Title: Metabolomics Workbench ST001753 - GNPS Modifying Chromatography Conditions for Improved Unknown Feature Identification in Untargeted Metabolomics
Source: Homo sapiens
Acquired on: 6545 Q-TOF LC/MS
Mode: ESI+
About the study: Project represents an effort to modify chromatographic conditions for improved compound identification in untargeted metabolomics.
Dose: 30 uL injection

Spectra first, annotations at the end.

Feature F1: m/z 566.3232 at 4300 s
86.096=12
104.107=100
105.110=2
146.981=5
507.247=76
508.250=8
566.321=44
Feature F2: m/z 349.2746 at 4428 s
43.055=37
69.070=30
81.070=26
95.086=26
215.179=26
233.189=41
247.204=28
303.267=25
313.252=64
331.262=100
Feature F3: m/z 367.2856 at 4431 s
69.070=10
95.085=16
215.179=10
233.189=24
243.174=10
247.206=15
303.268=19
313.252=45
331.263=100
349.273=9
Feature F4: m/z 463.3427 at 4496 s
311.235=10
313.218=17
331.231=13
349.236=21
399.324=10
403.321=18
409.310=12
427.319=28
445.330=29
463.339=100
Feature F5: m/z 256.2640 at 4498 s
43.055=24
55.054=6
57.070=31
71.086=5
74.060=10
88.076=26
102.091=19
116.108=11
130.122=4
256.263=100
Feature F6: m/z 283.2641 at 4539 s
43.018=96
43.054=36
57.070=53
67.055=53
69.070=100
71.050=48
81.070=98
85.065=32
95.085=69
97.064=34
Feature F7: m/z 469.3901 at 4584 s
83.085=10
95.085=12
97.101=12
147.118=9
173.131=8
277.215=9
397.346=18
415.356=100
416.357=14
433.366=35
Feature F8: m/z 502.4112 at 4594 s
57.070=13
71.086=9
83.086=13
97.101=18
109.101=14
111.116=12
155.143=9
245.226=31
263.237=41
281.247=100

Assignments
F1 (566.3232): Ion formula C28H50NNaO7P+; adduct and structure open. Likely class: Glycerophospholipids. Estimated probability 0.99.
F2 (349.2746): Ion formula C22H37O3+; adduct and structure open.
Ranked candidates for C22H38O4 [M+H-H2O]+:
  7-[2-(3-hydroxydec-1-enyl)-5-oxocyclopentyl]heptanoic acid, CCCCCCCC(O)C=CC1CCC(=O)C1CCCCCCC(=O)O 0.12
  CCCCCC(O)C=CC1CCC(=O)C1CCCCC(C)(C)CC(=O)O 0.08
  something else 0.80
F3 (367.2856): Ion formula C22H39O4+; adduct and structure open.
F4 (463.3427): Ion formula C28H47O5+; adduct and structure open.
F5 (256.2640): C16H33NO, [M+H]+: Palmitamide or an isomer (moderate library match). CCCCCCCCCCCCCCCC(N)=O The spectrum does not place double bonds or branches.
F6 (283.2641): Ion C18H35O2+, likely [M+H]+ of C18H34O2; structure open. Estimated probability 0.77.
F7 (469.3901): Tentative composition C28H53O5+. Estimated probability 0.65.
Ranked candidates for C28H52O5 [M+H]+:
  CCCCCCCC(O)CCCCCCC(C(=O)O)C(O)CCC1(O)CCC2(CCCC2)C1 0.07
  CCCCCCCC(O)C=CC=C(CCCCC(CCC(=O)O)CCC(C)C)CC(O)CO (in silico) 0.04
  11-oxooctacosanedioic acid, O=C(O)CCCCCCCCCCCCCCCCC(=O)CCCCCCCCCC(=O)O 0.03
  something else 0.86
F8 (502.4112): Ion C28H56NO6+, likely [M+NH4]+ of C28H52O6; structure open. Estimated probability 0.91.
